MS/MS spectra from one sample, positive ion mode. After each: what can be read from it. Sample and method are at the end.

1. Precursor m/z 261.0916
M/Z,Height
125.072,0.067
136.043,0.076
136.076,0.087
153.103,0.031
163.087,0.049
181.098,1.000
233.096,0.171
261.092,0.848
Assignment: Likely formula C10H16N2O4S ([M+H]+, ion C10H17N2O4S+). Class: Carboxylic acids and derivatives. Eluted at 1.1 min.
Candidates for C10H16N2O4S [M+H]+, with the chance of each: CS(=O)(=O)CCC1NC(=O)C2CCCN2C1=O (in silico), p=0.16 | none of these, p=0.84
Peaks: 261.092 C10H17N2O4S+ precursor | 233.096 C9H17N2O3S+ | 181.098 C9H13N2O2+ | 163.087 C9H11N2O+ | 136.076 C8H10NO+ | 136.043 C4H10NO2S+ | 125.072 C6H9N2O+

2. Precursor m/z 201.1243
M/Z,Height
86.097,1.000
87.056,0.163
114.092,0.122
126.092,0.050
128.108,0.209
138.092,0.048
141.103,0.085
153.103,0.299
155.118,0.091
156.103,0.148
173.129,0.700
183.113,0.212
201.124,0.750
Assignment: Composition C9H17N2O3+; not identified further. Class: Carboxylic acids and derivatives. Eluted at 1.2 min.
Peaks: 201.124 C9H17N2O3+ precursor | 183.113 C9H15N2O2+ | 173.129 C8H17N2O2+ | 156.103 C8H14NO2+ | 155.118 C8H15N2O+ | 153.103 C8H13N2O+ | 141.103 C7H13N2O+ | 138.092 C8H12NO+ | 128.108 C7H14NO+ | 126.092 C7H12NO+ | 114.092 C6H12NO+ | 87.056 C3H7N2O+ | 86.097 C5H12N+

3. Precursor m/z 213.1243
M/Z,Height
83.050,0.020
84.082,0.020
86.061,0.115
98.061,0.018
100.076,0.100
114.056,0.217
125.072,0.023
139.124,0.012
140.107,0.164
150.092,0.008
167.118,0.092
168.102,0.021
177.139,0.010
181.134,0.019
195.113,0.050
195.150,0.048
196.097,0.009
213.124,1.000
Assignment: Composition C10H17N2O3+; not identified further. Eluted at 1.2 min.
Candidates for C10H16N2O3 [M+H]+, with the chance of each: CC(C)C1NC(=O)C2CC(O)CN2C1=O, p=0.18 | CC(C)C1NC(=O)C2C(O)CCN2C1=O, p=0.09 | staphyloamide B, CC(C)C1NC(=O)C2(O)CCCN2C1=O, p=0.05 | CC(C)C1N=C(O)C2CCC(O)N2C1=O (in silico), p=0.04 | none of these, p=0.64
Peaks: 213.124 C10H17N2O3+ precursor | 195.113 C10H15N2O2+ | 168.102 C9H14NO2+ | 167.118 C9H15N2O+ | 140.107 C8H14NO+ | 139.124 C8H15N2+ | 125.072 C6H9N2O+ | 114.056 C5H8NO2+ | 100.076 C5H10NO+ | 98.061 C5H8NO+ | 86.061 C4H8NO+ | 84.082 C5H10N+ | 83.050 C5H7O+

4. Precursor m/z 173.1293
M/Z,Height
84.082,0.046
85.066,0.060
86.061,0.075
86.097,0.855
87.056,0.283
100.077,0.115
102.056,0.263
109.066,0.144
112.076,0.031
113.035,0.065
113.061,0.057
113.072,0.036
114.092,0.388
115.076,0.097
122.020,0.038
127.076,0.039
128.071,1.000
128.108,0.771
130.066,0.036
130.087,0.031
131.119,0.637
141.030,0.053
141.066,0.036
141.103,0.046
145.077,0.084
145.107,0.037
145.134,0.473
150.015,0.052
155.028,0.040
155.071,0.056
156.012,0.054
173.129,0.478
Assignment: Composition C8H17N2O2+; not identified further. Class: Carboxylic acids and derivatives. Eluted at 1.2 min.
Peaks: 173.129 C8H17N2O2+ precursor | 145.134 C7H17N2O+ | 141.103 C7H13N2O+ | 131.119 C6H15N2O+ | 128.108 C7H14NO+ | 128.071 C6H10NO2+ | 115.076 C6H11O2+ | 114.092 C6H12NO+ | 113.061 C6H9O2+ | 109.066 C7H9O+ | 102.056 C4H8NO2+ | 100.077 C5H10NO+ | 87.056 C3H7N2O+ | 86.097 C5H12N+ | 86.061 C4H8NO+ | 85.066 C5H9O+ | 84.082 C5H10N+

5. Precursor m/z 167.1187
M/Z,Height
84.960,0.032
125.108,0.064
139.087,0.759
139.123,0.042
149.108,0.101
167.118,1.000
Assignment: Composition C9H15N2O+; not identified further. Eluted at 1.2 min.
Peaks: 167.118 C9H15N2O+ precursor | 149.108 C9H13N2+ | 139.123 C8H15N2+ | 139.087 C7H11N2O+ | 125.108 C7H13N2+

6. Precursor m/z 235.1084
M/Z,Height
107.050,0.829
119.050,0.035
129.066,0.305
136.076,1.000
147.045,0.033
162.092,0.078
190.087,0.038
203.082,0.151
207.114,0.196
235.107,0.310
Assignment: Composition C12H15N2O3+; not identified further. Class: Carboxylic acids and derivatives. Eluted at 1.2 min.
Peaks: 235.107 C12H15N2O3+ precursor | 207.114 C11H15N2O2+ | 203.082 C11H11N2O2+ | 162.092 C10H12NO+ | 136.076 C8H10NO+ | 129.066 C5H9N2O2+ | 107.050 C7H7O+

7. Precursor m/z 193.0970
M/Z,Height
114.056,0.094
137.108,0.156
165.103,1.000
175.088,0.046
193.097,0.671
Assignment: Composition C10H13N2O2+; not identified further. Eluted at 1.2 min.
Candidates for C10H12N2O2 [M+H]+, with the chance of each: O=C1C2CCCN2C(=O)C2=CCCN12 (in silico), p=0.11 | none of these, p=0.89
Peaks: 193.097 C10H13N2O2+ precursor | 175.088 C10H11N2O+ | 165.103 C9H13N2O+ | 137.108 C8H13N2+ | 114.056 C5H8NO2+

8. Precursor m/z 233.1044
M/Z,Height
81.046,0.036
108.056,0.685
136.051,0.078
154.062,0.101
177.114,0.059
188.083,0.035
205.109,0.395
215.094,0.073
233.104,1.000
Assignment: Likely formula C11H12N4O2 ([M+H]+, ion C11H13N4O2+). Class: Carboxylic acids and derivatives. Eluted at 1.3 min.
Candidates for C11H12N4O2 [M+H]+, with the chance of each: O=C1C(=Cc2cnc[nH]2)N=C(O)C2CCCN12 (in silico), p=0.21 | none of these, p=0.79
Peaks: 233.104 C11H13N4O2+ precursor | 215.094 C11H11N4O+ | 205.109 C10H13N4O+ | 188.083 C10H10N3O+ | 154.062 C6H8N3O2+ | 136.051 C6H6N3O+ | 108.056 C5H6N3+ | 81.046 C4H5N2+

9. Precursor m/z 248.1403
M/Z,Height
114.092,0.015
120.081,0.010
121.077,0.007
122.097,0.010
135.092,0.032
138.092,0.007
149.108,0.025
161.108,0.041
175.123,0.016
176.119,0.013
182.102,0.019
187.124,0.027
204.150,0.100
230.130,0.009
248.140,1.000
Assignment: Likely formula C13H17N3O2 ([M+H]+, ion C13H18N3O2+). Eluted at 1.3 min.
Peaks: 248.140 C13H18N3O2+ precursor | 230.130 C13H16N3O+ | 204.150 C12H18N3+ | 187.124 C12H15N2+ | 176.119 C10H14N3+ | 175.123 C11H15N2+ | 161.108 C10H13N2+ | 149.108 C9H13N2+ | 138.092 C8H12NO+ | 135.092 C8H11N2+ | 122.097 C8H12N+ | 121.077 C7H9N2+ | 120.081 C8H10N+ | 114.092 C6H12NO+

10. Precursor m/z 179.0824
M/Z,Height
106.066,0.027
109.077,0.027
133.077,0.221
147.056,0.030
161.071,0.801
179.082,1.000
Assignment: Composition C9H11N2O2+; not identified further. Eluted at 1.3 min.
Peaks: 179.082 C9H11N2O2+ precursor | 161.071 C9H9N2O+ | 133.077 C8H9N2+

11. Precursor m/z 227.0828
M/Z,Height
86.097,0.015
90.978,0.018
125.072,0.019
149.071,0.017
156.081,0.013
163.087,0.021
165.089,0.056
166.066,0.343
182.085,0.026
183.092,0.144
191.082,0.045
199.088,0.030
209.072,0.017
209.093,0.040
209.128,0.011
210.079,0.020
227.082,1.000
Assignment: Likely formula C13H10N2O2 ([M+H]+, ion C13H11N2O2+). Eluted at 1.3 min.
Peaks: 227.082 C13H11N2O2+ precursor | 209.072 C13H9N2O+ | 199.088 C12H11N2O+ | 183.092 C12H11N2+ | 166.066 C12H8N+

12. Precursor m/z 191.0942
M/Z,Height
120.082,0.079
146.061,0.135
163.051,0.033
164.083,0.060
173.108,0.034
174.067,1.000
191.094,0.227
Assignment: Likely formula C9H10N4O ([M+H]+, ion C9H11N4O+). Eluted at 1.4 min.
Peaks: 191.094 C9H11N4O+ precursor | 174.067 C9H8N3O+ | 164.083 C8H10N3O+ | 120.082 C8H10N+

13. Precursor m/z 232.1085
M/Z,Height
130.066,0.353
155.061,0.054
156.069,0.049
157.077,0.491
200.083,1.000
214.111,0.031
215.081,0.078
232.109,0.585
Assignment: Composition C12H14N3O2+; not identified further. Eluted at 1.4 min.
Peaks: 232.109 C12H14N3O2+ precursor | 200.083 C11H10N3O+ | 157.077 C10H9N2+ | 155.061 C10H7N2+ | 130.066 C9H8N+

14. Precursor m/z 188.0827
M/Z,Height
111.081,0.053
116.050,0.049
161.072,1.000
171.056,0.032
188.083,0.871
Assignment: Likely formula C10H9N3O ([M+H]+, ion C10H10N3O+). Eluted at 1.4 min.
Candidates for C10H9N3O [M+H]+, with the chance of each: 4-aminoquinoline-2-carboxamide, NC(=O)c1cc(N)c2ccccc2n1, p=0.49 | 1-aminoisoquinoline-3-carboxamide, NC(=O)c1cc2ccccc2c(N)n1, p=0.07 | none of these, p=0.44
Peaks: 188.083 C10H10N3O+ precursor | 161.072 C9H9N2O+ | 116.050 C8H6N+

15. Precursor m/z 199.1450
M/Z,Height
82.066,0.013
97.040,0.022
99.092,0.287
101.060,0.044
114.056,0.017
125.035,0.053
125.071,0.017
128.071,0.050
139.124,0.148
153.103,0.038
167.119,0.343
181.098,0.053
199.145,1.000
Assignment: Composition C10H19N2O2+; not identified further. Eluted at 1.4 min.
Peaks: 199.145 C10H19N2O2+ precursor | 167.119 C9H15N2O+ | 153.103 C8H13N2O+ | 139.124 C8H15N2+ | 128.071 C6H10NO2+ | 125.071 C6H9N2O+ | 114.056 C5H8NO2+ | 101.060 C5H9O2+ | 99.092 C5H11N2+ | 97.040 C4H5N2O+

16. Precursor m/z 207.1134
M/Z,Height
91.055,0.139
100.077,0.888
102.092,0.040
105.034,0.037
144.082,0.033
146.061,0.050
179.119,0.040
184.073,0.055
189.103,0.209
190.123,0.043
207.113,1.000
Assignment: Composition C11H15N2O2+; not identified further. Eluted at 1.4 min.
Peaks: 207.113 C11H15N2O2+ precursor | 189.103 C11H13N2O+ | 179.119 C10H15N2O+ | 146.061 C9H8NO+ | 105.034 C7H5O+ | 102.092 C5H12NO+ | 100.077 C5H10NO+ | 91.055 C7H7+

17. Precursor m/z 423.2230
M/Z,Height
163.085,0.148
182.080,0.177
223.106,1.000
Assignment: Composition C18H32N4NaO6+; not identified further. Eluted at 1.4 min.
Peaks: 223.106 C9H16N2NaO3+ | 182.080 C7H13NNaO3+ | 163.085 C7H12N2NaO+

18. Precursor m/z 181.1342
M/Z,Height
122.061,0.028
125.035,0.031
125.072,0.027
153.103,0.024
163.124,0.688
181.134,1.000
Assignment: Likely formula C10H16N2O ([M+H]+, ion C10H17N2O+). Eluted at 1.4 min.
Peaks: 181.134 C10H17N2O+ precursor | 163.124 C10H15N2+ | 122.061 C7H8NO+

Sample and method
The study covers: Epicoccum, Bacillus
Instrument: Q Exactive
Preparation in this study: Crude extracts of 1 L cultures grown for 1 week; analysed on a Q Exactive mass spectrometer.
Study design: Crude extracts of fungal and bacterial strains isolated from citrus trees under high citrus greening (HLB) pressure were profiled by LC-MS. All strains inhibited Liberibacter crescens in vitro. The design has no replicated comparison groups.
Run details: material: crude extract of culture; time: 1 week
Study: Florida Citrus Strains crude extracts - 02212020
Keywords: citrus
